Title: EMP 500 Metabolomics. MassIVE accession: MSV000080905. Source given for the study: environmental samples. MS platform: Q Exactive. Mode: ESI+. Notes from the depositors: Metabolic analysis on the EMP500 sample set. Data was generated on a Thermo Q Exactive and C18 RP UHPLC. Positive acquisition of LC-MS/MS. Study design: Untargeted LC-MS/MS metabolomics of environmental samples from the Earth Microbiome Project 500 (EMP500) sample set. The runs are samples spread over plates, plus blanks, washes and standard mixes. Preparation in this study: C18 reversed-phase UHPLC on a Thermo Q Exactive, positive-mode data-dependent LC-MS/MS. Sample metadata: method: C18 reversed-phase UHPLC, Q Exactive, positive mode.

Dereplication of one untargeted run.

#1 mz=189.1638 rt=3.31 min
    m=189.164 h=100 C14H21+ precursor
    m=175.148 h=8 C13H19+ loss of CH2
    m=165.981 h=2
    m=161.132 h=2 C12H17+ loss of C2H4
    m=147.117 h=18 C11H15+ loss of C3H6
    m=147.065 h=6
    m=133.101 h=17 C10H13+ loss of C4H8
    m=131.085 h=4 C10H11+ loss of C4H10
    m=129.055 h=2
    m=121.101 h=2 C9H13+ loss of C5H8
    m=119.086 h=20 C9H11+ loss of C5H10
    m=109.101 h=2 C8H13+ loss of C6H8
    m=107.086 h=3 C8H11+ loss of C6H10
    m=107.060 h=2
    m=105.070 h=11 C8H9+ loss of C6H12
    m=99.044 h=2
    m=95.085 h=9 C7H11+ loss of C7H10
    m=88.953 h=1
    m=83.086 h=6 C6H11+ loss of C8H10
    m=83.049 h=6
    m=81.070 h=3 C6H9+ loss of C8H12
    m=73.029 h=1
    m=72.004 h=1
    m=69.070 h=3 C5H9+ loss of C9H12
    m=69.034 h=4
    m=65.017 h=1
ID: Ion formula C14H21+; adduct and structure open. Possibly formed in the source.

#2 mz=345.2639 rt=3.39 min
    m=309.242 h=14 C19H33O3+ loss of 2 H2O
    m=277.216 h=69 C18H29O2+ loss of CH8O3
    m=259.205 h=25 C18H27O+ loss of CH10O4
    m=242.239 h=17
    m=241.236 h=86
    m=240.232 h=27
    m=173.133 h=12 C13H17+ loss of C6H20O5
    m=161.132 h=13 C12H17+ loss of C7H20O5
    m=159.117 h=19 C12H15+ loss of C7H22O5
    m=149.133 h=25 C11H17+ loss of C8H20O5
    m=147.116 h=19 C11H15+ loss of C8H22O5
    m=145.101 h=15 C11H13+
    m=139.112 h=24 C9H15O+
    m=135.117 h=71 C10H15+
    m=133.102 h=24 C10H13+
    m=131.085 h=18 C10H11+
    m=125.096 h=23 C8H13O+
    m=121.101 h=100 C9H13+
    m=119.086 h=20 C9H11+
    m=111.081 h=13 C7H11O+
    m=109.101 h=35 C8H13+
    m=107.086 h=46 C8H11+
    m=105.070 h=13 C8H9+
    m=99.081 h=27 C6H11O+
    m=97.101 h=14 C7H13+
    m=97.065 h=14 C6H9O+
    m=95.086 h=62 C7H11+
    m=93.070 h=68 C7H9+
    m=85.065 h=22 C5H9O+
    m=83.086 h=12 C6H11+
    m=81.070 h=72 C6H9+
    m=79.054 h=28 C6H7+
    m=71.049 h=29 C4H7O+
    m=69.070 h=31 C5H9+
    m=67.055 h=40 C5H7+
    m=55.055 h=13 C4H7+
ID: Likely formula C19H36O5 ([M+H]+, ion C19H37O5+). Likely class: Fatty Acyls.

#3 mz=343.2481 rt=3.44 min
    m=325.239 h=14 C19H33O4+ loss of H2O
    m=307.228 h=9 C19H31O3+ loss of 2 H2O
    m=294.214 h=8
    m=293.211 h=100 C18H29O3+ loss of CH6O2
    m=275.201 h=61 C18H27O2+ loss of CH8O3
    m=265.217 h=11 C17H29O2+ loss of C2H6O3
    m=257.190 h=14 C18H25O+ loss of CH10O4
    m=247.206 h=11 C17H27O+ loss of C2H8O4
    m=240.232 h=15
    m=239.180 h=9 C18H23+ loss of CH12O5
    m=229.196 h=8 C17H25+ loss of C2H10O5
    m=217.144 h=8 C11H21O4+ loss of C8H14O
    m=203.127 h=9 C10H19O4+ loss of C9H16O
    m=167.107 h=12 C10H15O2+ loss of C9H20O3
    m=159.117 h=7 C12H15+ loss of C7H20O5
    m=153.091 h=14 C9H13O2+ loss of C10H22O3
    m=149.097 h=10 C10H13O+ loss of C9H22O4
    m=147.117 h=11 C11H15+ loss of C8H20O5
    m=145.101 h=12 C11H13+ loss of C8H22O5
    m=139.112 h=11 C9H15O+
    m=135.117 h=11 C10H15+
    m=135.080 h=7 C9H11O+
    m=133.101 h=16 C10H13+
    m=131.086 h=11 C10H11+
    m=125.096 h=9 C8H13O+
    m=123.117 h=9 C9H15+
    m=121.101 h=29 C9H13+
    m=119.086 h=11 C9H11+
    m=109.101 h=25 C8H13+
    m=107.086 h=15 C8H11+
    m=97.101 h=10 C7H13+
    m=95.086 h=26 C7H11+
    m=93.070 h=13 C7H9+
    m=81.070 h=29 C6H9+
    m=69.070 h=9 C5H9+
    m=67.055 h=13 C5H7+
ID: Likely formula C19H34O5 ([M+H]+, ion C19H35O5+).
Structure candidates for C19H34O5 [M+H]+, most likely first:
9% 13-Hydroxy-9-methoxy-10-oxo-11-octadecenoic acid, CCCCCC(O)C=CC(=O)C(CCCCCCCC(=O)O)OC
91% other

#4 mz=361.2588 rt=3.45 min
    m=325.240 h=11
    m=307.227 h=20 C19H31O3+ loss of 3 H2O
    m=294.213 h=13
    m=293.211 h=100 C18H29O3+ loss of CH8O3
    m=289.217 h=13 C19H29O2+ loss of H8O4
    m=276.203 h=10
    m=275.200 h=100 C18H27O2+ loss of CH10O4
    m=257.190 h=20 C18H25O+ loss of CH12O5
    m=247.205 h=12 C17H27O+ loss of C2H10O5
    m=239.180 h=12
    m=229.195 h=10 C17H25+ loss of C2H12O6
    m=177.128 h=11 C12H17O+ loss of C7H20O5
    m=173.133 h=10 C13H17+ loss of C6H20O6
    m=167.107 h=13 C10H15O2+ loss of C9H22O4
    m=159.117 h=14 C12H15+
    m=153.091 h=18 C9H13O2+
    m=149.096 h=16 C10H13O+
    m=147.117 h=18 C11H15+
    m=145.101 h=16 C11H13+
    m=139.112 h=12 C9H15O+
    m=135.117 h=14 C10H15+
    m=133.101 h=23 C10H13+
    m=131.086 h=12 C10H11+
    m=125.096 h=10 C8H13O+
    m=123.117 h=10 C9H15+
    m=121.101 h=30 C9H13+
    m=119.086 h=13 C9H11+
    m=109.101 h=30 C8H13+
    m=107.086 h=18 C8H11+
    m=97.101 h=10 C7H13+
    m=95.086 h=36 C7H11+
    m=93.070 h=17 C7H9+
    m=83.086 h=11 C6H11+
    m=81.070 h=36 C6H9+
    m=71.050 h=10 C4H7O+
    m=67.055 h=20 C5H7+
ID: Likely formula C19H36O6 ([M+H]+, ion C19H37O6+). Likely class: Fatty Acyls.

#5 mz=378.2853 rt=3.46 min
    m=325.237 h=27 C19H33O4+ loss of 2 H2O + NH3
    m=307.227 h=24 C19H31O3+ loss of H9NO3
    m=293.211 h=84 C18H29O3+ loss of CH11NO3
    m=289.216 h=10 C19H29O2+ loss of H11NO4
    m=275.200 h=52 C18H27O2+ loss of CH13NO4
    m=257.192 h=19
    m=173.133 h=10 C13H17+
    m=170.118 h=27 C9H16NO2+
    m=159.117 h=22 C12H15+
    m=147.117 h=21 C11H15+
    m=145.101 h=22 C11H13+
    m=135.117 h=10 C10H15+
    m=133.101 h=28 C10H13+
    m=125.096 h=57 C8H13O+
    m=123.117 h=100 C9H15+
    m=123.080 h=17 C8H11O+
    m=122.109 h=16
    m=121.101 h=43 C9H13+
    m=119.086 h=20 C9H11+
    m=109.102 h=33 C8H13+
    m=107.085 h=33 C8H11+
    m=105.070 h=21 C8H9+
    m=97.101 h=17 C7H13+
    m=95.085 h=36 C7H11+
    m=93.070 h=27 C7H9+
    m=86.060 h=18
    m=85.065 h=17 C5H9O+
    m=84.044 h=51
    m=83.085 h=19 C6H11+
    m=83.049 h=40 C5H7O+
    m=81.070 h=49 C6H9+
    m=71.049 h=13 C4H7O+
    m=67.055 h=20 C5H7+
    m=56.063 h=11
    m=56.050 h=35
    m=55.055 h=25 C4H7+
ID: Ion formula C19H40NO6+; adduct and structure open.

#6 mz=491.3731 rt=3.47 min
    m=491.375 h=100 C30H51O5+ precursor
    m=473.363 h=15 C30H49O4+ loss of H2O
    m=329.250 h=5 C22H33O2+ loss of C8H18O3
    m=203.144 h=5 C14H19O+
    m=189.127 h=10 C13H17O+
    m=177.093 h=5
    m=175.149 h=6 C13H19+
    m=175.112 h=5 C12H15O+
    m=173.133 h=6 C13H17+
    m=171.118 h=5
    m=161.133 h=12 C12H17+
    m=161.096 h=5 C11H13O+
    m=159.118 h=14 C12H15+
    m=149.097 h=13 C10H13O+
    m=147.118 h=11 C11H15+
    m=145.102 h=6 C11H13+
    m=137.096 h=5 C9H13O+
    m=135.117 h=15 C10H15+
    m=135.081 h=6 C9H11O+
    m=133.102 h=7 C10H13+
    m=133.065 h=15 C9H9O+
    m=123.117 h=12 C9H15+
    m=123.081 h=6 C8H11O+
    m=121.102 h=14 C9H13+
    m=119.086 h=21 C9H11+
    m=109.102 h=18 C8H13+
    m=109.065 h=6 C7H9O+
    m=107.086 h=18 C8H11+
    m=105.070 h=5 C8H9+
    m=97.065 h=5 C6H9O+
    m=95.086 h=21 C7H11+
    m=93.070 h=12 C7H9+
    m=85.065 h=5 C5H9O+
    m=83.086 h=4 C6H11+
    m=81.070 h=19 C6H9+
    m=79.055 h=5 C6H7+
ID: Ion formula C30H51O5+; adduct and structure open.

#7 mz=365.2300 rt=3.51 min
    m=365.230 h=8 C19H34NaO5+ precursor
    m=298.246 h=10
    m=297.242 h=24
    m=280.235 h=43
    m=279.232 h=100 C18H31O2+ loss of CH3NaO3
    m=262.225 h=12
    m=261.221 h=29 C18H29O+ loss of CH5NaO4
    m=243.211 h=13 C18H27+ loss of CH7NaO5
    m=179.143 h=6 C12H19O+ loss of C7H15NaO4
    m=173.133 h=6 C13H17+ loss of C6H17NaO5
    m=165.128 h=6 C11H17O+
    m=161.133 h=10 C12H17+
    m=149.133 h=6 C11H17+
    m=147.117 h=11 C11H15+
    m=145.102 h=6 C11H13+
    m=137.133 h=13 C10H17+
    m=135.117 h=14 C10H15+
    m=133.101 h=8 C10H13+
    m=131.086 h=6 C10H11+
    m=123.117 h=24 C9H15+
    m=121.101 h=18 C9H13+
    m=119.086 h=6 C9H11+
    m=110.105 h=6
    m=109.101 h=40 C8H13+
    m=107.086 h=12 C8H11+
    m=105.070 h=6 C8H9+
    m=97.101 h=10 C7H13+
    m=96.089 h=7
    m=95.086 h=57 C7H11+
    m=93.070 h=12 C7H9+
    m=85.065 h=6 C5H9O+
    m=83.086 h=10 C6H11+
    m=81.070 h=53 C6H9+
    m=79.055 h=6 C6H7+
    m=69.070 h=14 C5H9+
    m=67.055 h=28 C5H7+
ID: Ion formula C19H34NaO5+; adduct and structure open. This ion alone may not settle the call.

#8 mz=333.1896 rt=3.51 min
    m=315.196 h=5
    m=279.232 h=7
    m=269.189 h=3
    m=183.102 h=4
    m=149.096 h=2
    m=147.117 h=5 C11H15+ loss of C5H14O7
    m=135.117 h=4 C10H15+ loss of C6H14O7
    m=133.101 h=3
    m=133.086 h=9 C6H13O3+
    m=123.117 h=5 C9H15+
    m=121.101 h=6 C9H13+
    m=115.075 h=100 C6H11O2+
    m=109.101 h=8 C8H13+
    m=107.086 h=5 C8H11+
    m=101.060 h=47 C5H9O2+
    m=95.086 h=8 C7H11+
    m=93.070 h=3
    m=91.054 h=2
    m=83.049 h=59 C5H7O+
    m=81.070 h=9 C6H9+
    m=73.065 h=14 C4H9O+
    m=69.070 h=6 C5H9+
    m=67.055 h=5 C5H7+
    m=55.055 h=30 C4H7+
ID: Likely formula C16H28O7 ([M+H]+, ion C16H29O7+). Likely class: Fatty Acyls.

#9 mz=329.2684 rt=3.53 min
    m=297.242 h=12 C18H33O3+ loss of CH4O
    m=280.235 h=9
    m=279.232 h=100 C18H31O2+ loss of CH6O2
    m=261.221 h=29
    m=243.211 h=14
    m=187.148 h=5
    m=179.143 h=4 C12H19O+ loss of C7H18O3
    m=173.132 h=6
    m=161.133 h=9 C12H17+ loss of C7H20O4
    m=159.117 h=5
    m=149.133 h=7 C11H17+ loss of C8H20O4
    m=147.117 h=13 C11H15+ loss of C8H22O4
    m=145.101 h=5
    m=139.112 h=4 C9H15O+ loss of C10H22O3
    m=137.133 h=11 C10H17+ loss of C9H20O4
    m=135.117 h=16 C10H15+ loss of C9H22O4
    m=133.101 h=9 C10H13+ loss of C9H24O4
    m=131.086 h=5
    m=123.117 h=21 C9H15+
    m=121.101 h=19 C9H13+
    m=119.086 h=6 C9H11+
    m=109.101 h=35 C8H13+
    m=107.086 h=13 C8H11+
    m=105.070 h=5 C8H9+
    m=97.101 h=9 C7H13+
    m=97.065 h=4 C6H9O+
    m=95.086 h=56 C7H11+
    m=93.070 h=14 C7H9+
    m=85.065 h=5
    m=83.086 h=9 C6H11+
    m=81.070 h=49 C6H9+
    m=79.054 h=6 C6H7+
    m=71.049 h=4
    m=69.070 h=15 C5H9+
    m=67.055 h=29 C5H7+
    m=55.055 h=5 C4H7+
ID: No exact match. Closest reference: FA 18:1;O methyl ester ([M+H-H2O]+ 295.2632), shifted by +34.0055 (+H2O2). That gives C19H37O4+. Most simply two hydroxyls across a double bond, position undetermined. The link is tentative.

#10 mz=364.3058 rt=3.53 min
    m=311.260 h=4 C19H35O3+ loss of 2 H2O + NH3
    m=297.242 h=20 C18H33O3+ loss of CH9NO2
    m=280.236 h=8
    m=279.232 h=100 C18H31O2+ loss of CH11NO3
    m=261.221 h=29 C18H29O+ loss of CH13NO4
    m=243.211 h=11
    m=179.144 h=6 C12H19O+ loss of C7H23NO4
    m=173.133 h=8 C13H17+ loss of C6H25NO5
    m=161.133 h=9 C12H17+
    m=159.117 h=6 C12H15+
    m=151.112 h=5 C10H15O+
    m=149.133 h=8 C11H17+
    m=147.117 h=13 C11H15+
    m=145.101 h=6 C11H13+
    m=137.133 h=11 C10H17+
    m=135.117 h=9 C10H15+
    m=133.102 h=11 C10H13+
    m=131.085 h=6 C10H11+
    m=123.117 h=23 C9H15+
    m=123.081 h=4 C8H11O+
    m=121.101 h=18 C9H13+
    m=119.086 h=6 C9H11+
    m=109.101 h=30 C8H13+
    m=107.086 h=13 C8H11+
    m=105.070 h=5 C8H9+
    m=97.101 h=9 C7H13+
    m=97.065 h=5 C6H9O+
    m=95.086 h=43 C7H11+
    m=93.070 h=10 C7H9+
    m=85.065 h=5 C5H9O+
    m=83.086 h=8 C6H11+
    m=81.070 h=43 C6H9+
    m=79.055 h=6 C6H7+
    m=69.070 h=11 C5H9+
    m=67.055 h=18 C5H7+
    m=55.055 h=4 C4H7+
ID: Likely formula C19H38O5 ([M+NH4]+, ion C19H42NO5+). Likely class: Fatty Acyls.

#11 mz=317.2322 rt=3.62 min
    m=299.201 h=14
    m=281.211 h=34 C17H29O3+ loss of 2 H2O
    m=271.206 h=11
    m=268.163 h=11
    m=267.159 h=22
    m=253.195 h=10
    m=250.187 h=12
    m=249.185 h=100 C16H25O2+ loss of CH8O3
    m=249.149 h=8
    m=231.175 h=18 C16H23O+ loss of CH10O4
    m=213.164 h=13 C16H21+ loss of CH12O5
    m=171.117 h=10 C13H15+ loss of C4H18O5
    m=151.112 h=15 C10H15O+ loss of C7H18O4
    m=149.097 h=14 C10H13O+ loss of C7H20O4
    m=147.117 h=19 C11H15+ loss of C6H18O5
    m=145.101 h=10 C11H13+ loss of C6H20O5
    m=137.096 h=18 C9H13O+ loss of C8H20O4
    m=137.060 h=20 C8H9O2+ loss of C9H24O3
    m=135.117 h=20 C10H15+ loss of C7H18O5
    m=133.101 h=20 C10H13+ loss of C7H20O5
    m=131.086 h=12 C10H11+ loss of C7H22O5
    m=125.096 h=10 C8H13O+ loss of C9H20O4
    m=123.117 h=9 C9H15+ loss of C8H18O5
    m=123.081 h=8 C8H11O+ loss of C9H22O4
    m=121.101 h=46 C9H13+ loss of C8H20O5
    m=119.086 h=12 C9H11+ loss of C8H22O5
    m=109.101 h=13 C8H13+
    m=107.086 h=22 C8H11+
    m=97.101 h=8 C7H13+
    m=95.086 h=20 C7H11+
    m=93.070 h=21 C7H9+
    m=83.086 h=10 C6H11+
    m=81.070 h=19 C6H9+
    m=79.054 h=8 C6H7+
    m=69.070 h=11 C5H9+
    m=67.054 h=12 C5H7+
ID: Likely formula C17H32O5 ([M+H]+, ion C17H33O5+).

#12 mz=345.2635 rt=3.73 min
    m=327.256 h=9
    m=295.227 h=71 C18H31O3+ loss of CH6O2
    m=277.216 h=100 C18H29O2+ loss of CH8O3
    m=259.206 h=24 C18H27O+ loss of CH10O4
    m=249.221 h=14 C17H29O+ loss of C2H8O4
    m=241.195 h=13 C18H25+ loss of CH12O5
    m=231.211 h=9 C17H27+ loss of C2H10O5
    m=189.112 h=11 C9H17O4+ loss of C10H20O
    m=175.148 h=15 C13H19+ loss of C6H18O5
    m=161.133 h=9 C12H17+ loss of C7H20O5
    m=153.128 h=33 C10H17O+ loss of C9H20O4
    m=151.076 h=13 C9H11O2+ loss of C10H26O3
    m=149.133 h=16 C11H17+ loss of C8H20O5
    m=147.117 h=12 C11H15+ loss of C8H22O5
    m=139.112 h=27 C9H15O+
    m=137.096 h=16 C9H13O+
    m=135.117 h=60 C10H15+
    m=133.101 h=18 C10H13+
    m=125.096 h=32 C8H13O+
    m=123.117 h=12 C9H15+
    m=123.081 h=36 C8H11O+
    m=121.101 h=59 C9H13+
    m=119.086 h=18 C9H11+
    m=109.101 h=31 C8H13+
    m=107.086 h=44 C8H11+
    m=105.070 h=13 C8H9+
    m=97.101 h=34 C7H13+
    m=97.065 h=18 C6H9O+
    m=95.086 h=49 C7H11+
    m=93.070 h=45 C7H9+
    m=83.086 h=21 C6H11+
    m=81.070 h=53 C6H9+
    m=79.054 h=20 C6H7+
    m=69.070 h=36 C5H9+
    m=67.055 h=32 C5H7+
    m=55.055 h=13 C4H7+
ID: Likely formula C19H36O5 ([M+H]+, ion C19H37O5+). Likely class: Fatty Acyls.

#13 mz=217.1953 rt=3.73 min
    m=217.195 h=100 C16H25+ precursor
    m=189.164 h=3 C14H21+ loss of C2H4
    m=175.148 h=11 C13H19+ loss of C3H6
    m=173.081 h=3
    m=171.117 h=5
    m=161.133 h=28 C12H17+ loss of C4H8
    m=159.117 h=3 C12H15+ loss of C4H10
    m=155.070 h=3
    m=149.132 h=2 C11H17+ loss of C5H8
    m=147.117 h=18 C11H15+ loss of C5H10
    m=135.117 h=36 C10H15+ loss of C6H10
    m=133.101 h=29 C10H13+ loss of C6H12
    m=123.117 h=5 C9H15+ loss of C7H10
    m=121.101 h=27 C9H13+ loss of C7H12
    m=119.086 h=18 C9H11+ loss of C7H14
    m=111.044 h=3
    m=109.101 h=13 C8H13+ loss of C8H12
    m=107.086 h=8 C8H11+ loss of C8H14
    m=105.070 h=12 C8H9+ loss of C8H16
    m=95.086 h=19 C7H11+ loss of C9H14
    m=93.070 h=12 C7H9+ loss of C9H16
    m=91.055 h=11 C7H7+ loss of C9H18
    m=88.076 h=2
    m=83.086 h=2 C6H11+ loss of C10H14
    m=81.070 h=19 C6H9+ loss of C10H16
    m=80.948 h=8
    m=79.054 h=4 C6H7+ loss of C10H18
    m=69.071 h=3 C5H9+ loss of C11H16
    m=67.055 h=8 C5H7+ loss of C11H18
    m=57.071 h=3 C4H9+ loss of C12H16
    m=55.055 h=4 C4H7+ loss of C12H18
ID: Ion formula C16H25+; adduct and structure open. Possibly formed in the source.

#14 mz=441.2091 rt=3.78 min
    m=441.210 h=100 C20H34NaO9+ precursor
    m=423.285 h=2
    m=337.162 h=2 C16H26NaO6+ loss of C4H8O3
    m=327.142 h=15 C14H24NaO7+ loss of C6H10O2
    m=323.147 h=39 C15H24NaO6+ loss of C5H10O3
    m=241.104 h=15 C10H18NaO5+
    m=237.110 h=26 C11H18NaO4+
    m=227.089 h=21 C9H16NaO5+
    m=223.094 h=17 C10H16NaO4+
    m=209.079 h=10 C9H14NaO4+
    m=203.179 h=3 C15H23+
    m=203.142 h=2 C14H19O+
    m=201.163 h=2 C15H21+
    m=187.148 h=2 C14H19+
    m=175.148 h=2 C13H19+
    m=167.106 h=2 C10H15O2+
    m=161.133 h=6 C12H17+
    m=159.117 h=5 C12H15+
    m=145.101 h=3 C11H13+
    m=135.117 h=2 C10H15+
    m=135.080 h=2 C9H11O+
    m=133.101 h=3 C10H13+
    m=123.117 h=7 C9H15+
    m=121.101 h=6 C9H13+
    m=119.086 h=5 C9H11+
    m=109.101 h=6 C8H13+
    m=109.065 h=2 C7H9O+
    m=107.086 h=6 C8H11+
    m=105.070 h=2 C8H9+
    m=95.086 h=9 C7H11+
    m=93.070 h=5 C7H9+
    m=87.044 h=2 C4H7O2+
    m=83.086 h=2 C6H11+
    m=81.070 h=9 C6H9+
    m=69.070 h=2 C5H9+
    m=59.061 h=2
ID: Likely formula C20H34O9 ([M+Na]+, ion C20H34NaO9+).

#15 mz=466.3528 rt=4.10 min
    m=447.348 h=7
    m=257.247 h=73 C16H33O2+
    m=239.236 h=7 C16H31O+
    m=217.159 h=5 C15H21O+
    m=185.133 h=7 C14H17+
    m=175.148 h=6 C13H19+
    m=173.132 h=5 C13H17+
    m=165.055 h=5 C9H9O3+
    m=163.112 h=7 C11H15O+
    m=161.133 h=5 C12H17+
    m=159.117 h=5 C12H15+
    m=148.048 h=5
    m=147.044 h=100 C9H7O2+
    m=145.101 h=12 C11H13+
    m=140.069 h=15
    m=137.133 h=25 C10H17+
    m=135.117 h=16 C10H15+
    m=133.101 h=7 C10H13+
    m=131.085 h=5 C10H11+
    m=125.133 h=7 C9H17+
    m=123.117 h=40 C9H15+
    m=121.101 h=17 C9H13+
    m=111.117 h=22 C8H15+
    m=109.101 h=55 C8H13+
    m=107.086 h=17 C8H11+
    m=105.070 h=7 C8H9+
    m=97.101 h=39 C7H13+
    m=95.086 h=62 C7H11+
    m=93.070 h=13 C7H9+
    m=85.065 h=11 C5H9O+
    m=83.086 h=36 C6H11+
    m=81.070 h=62 C6H9+
    m=69.070 h=35 C5H9+
    m=67.055 h=16 C5H7+
    m=57.070 h=13 C4H9+
    m=55.055 h=7 C4H7+
ID: Likely formula C27H44O5 ([M+NH4]+, ion C27H48NO5+).

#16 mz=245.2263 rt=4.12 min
    m=245.227 h=100 C18H29+ precursor
    m=227.144 h=2
    m=203.179 h=2 C15H23+ loss of C3H6
    m=189.164 h=22 C14H21+ loss of C4H8
    m=185.133 h=2
    m=175.149 h=28 C13H19+ loss of C5H10
    m=163.148 h=23 C12H19+ loss of C6H10
    m=161.133 h=16 C12H17+ loss of C6H12
    m=149.133 h=25 C11H17+ loss of C7H12
    m=147.117 h=9 C11H15+ loss of C7H14
    m=137.133 h=10 C10H17+ loss of C8H12
    m=135.117 h=21 C10H15+ loss of C8H14
    m=133.101 h=7 C10H13+ loss of C8H16
    m=123.117 h=21 C9H15+ loss of C9H14
    m=121.101 h=28 C9H13+ loss of C9H16
    m=119.086 h=10 C9H11+ loss of C9H18
    m=111.117 h=2 C8H15+ loss of C10H14
    m=109.101 h=21 C8H13+ loss of C10H16
    m=107.085 h=16 C8H11+ loss of C10H18
    m=105.070 h=3 C8H9+ loss of C10H20
    m=97.101 h=4 C7H13+ loss of C11H16
    m=95.086 h=24 C7H11+ loss of C11H18
    m=93.070 h=9 C7H9+ loss of C11H20
    m=91.054 h=2 C7H7+ loss of C11H22
    m=83.086 h=10 C6H11+ loss of C12H18
    m=81.070 h=21 C6H9+ loss of C12H20
    m=69.070 h=9 C5H9+ loss of C13H20
    m=67.055 h=6 C5H7+ loss of C13H22
    m=57.070 h=3 C4H9+ loss of C14H20
    m=55.055 h=3 C4H7+ loss of C14H22
ID: Ion formula C18H29+; adduct and structure open.

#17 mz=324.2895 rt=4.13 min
    m=306.250 h=7
    m=305.247 h=13
    m=287.237 h=7
    m=280.235 h=9
    m=279.232 h=100 C18H31O2+ loss of C2H7N
    m=278.256 h=19
    m=277.252 h=37 C19H33O+ loss of CH5NO
    m=259.242 h=9 C19H31+ loss of CH7NO2
    m=181.122 h=10 C11H17O2+ loss of C9H21N
    m=177.164 h=17 C13H21+ loss of C7H17NO2
    m=163.148 h=19 C12H19+ loss of C8H19NO2
    m=151.149 h=5 C11H19+ loss of C9H19NO2
    m=150.136 h=9
    m=149.133 h=37 C11H17+ loss of C9H21NO2
    m=147.117 h=7 C11H15+ loss of C9H23NO2
    m=143.143 h=6 C9H19O+ loss of C11H19NO
    m=137.133 h=5 C10H17+ loss of C10H21NO2
    m=136.120 h=7
    m=135.117 h=39 C10H15+ loss of C10H23NO2
    m=133.101 h=5 C10H13+ loss of C10H25NO2
    m=125.133 h=8 C9H17+ loss of C11H21NO2
    m=123.117 h=12 C9H15+
    m=121.101 h=18 C9H13+
    m=113.096 h=7 C7H13O+
    m=109.101 h=24 C8H13+
    m=107.086 h=12 C8H11+
    m=99.081 h=15 C6H11O+
    m=97.101 h=10 C7H13+
    m=95.086 h=34 C7H11+
    m=93.070 h=6 C7H9+
    m=85.065 h=11 C5H9O+
    m=83.086 h=17 C6H11+
    m=81.070 h=26 C6H9+
    m=69.070 h=44 C5H9+
    m=57.070 h=10 C4H9+
    m=55.055 h=5 C4H7+
ID: Likely formula C20H34O2 ([M+NH4]+, ion C20H38NO2+).

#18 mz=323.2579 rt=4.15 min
    m=323.257 h=22 C20H35O3+ precursor
    m=305.247 h=36 C20H33O2+ loss of H2O
    m=287.237 h=20 C20H31O+ loss of 2 H2O
    m=279.232 h=8 C18H31O2+ loss of C2H4O
    m=278.256 h=10
    m=277.252 h=100 C19H33O+ loss of CH2O2
    m=259.242 h=23 C19H31+ loss of CH2O2 + H2O
    m=189.164 h=9 C14H21+ loss of C6H14O3
    m=181.122 h=23 C11H17O2+ loss of C9H18O
    m=177.164 h=18 C13H21+ loss of C7H14O3
    m=175.148 h=7 C13H19+ loss of C7H16O3
    m=163.148 h=29 C12H19+ loss of C8H16O3
    m=161.133 h=7 C12H17+ loss of C8H18O3
    m=151.148 h=8 C11H19+ loss of C9H16O3
    m=149.133 h=69 C11H17+ loss of C9H18O3
    m=147.117 h=8 C11H15+ loss of C9H20O3
    m=143.143 h=16 C9H19O+ loss of C11H16O2
    m=137.133 h=7 C10H17+ loss of C10H18O3
    m=135.117 h=63 C10H15+ loss of C10H20O3
    m=133.101 h=8 C10H13+ loss of C10H22O3
    m=125.133 h=13 C9H17+ loss of C11H18O3
    m=123.117 h=14 C9H15+
    m=121.101 h=20 C9H13+
    m=113.097 h=10
    m=111.117 h=8 C8H15+
    m=109.103 h=29
    m=107.087 h=13
    m=99.082 h=27
    m=97.103 h=11
    m=95.087 h=47
    m=93.071 h=7
    m=85.066 h=15
    m=83.087 h=24
    m=81.071 h=33
    m=69.071 h=52
    m=57.071 h=10
ID: Likely formula C20H34O3 ([M+H]+, ion C20H35O3+). Likely class: Prenol lipids.
Structure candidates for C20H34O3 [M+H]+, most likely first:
13% Imbricatolic Acid, C=C1CCC2C(C)(C(=O)O)CCCC2(C)C1CCC(C)CCO
87% other
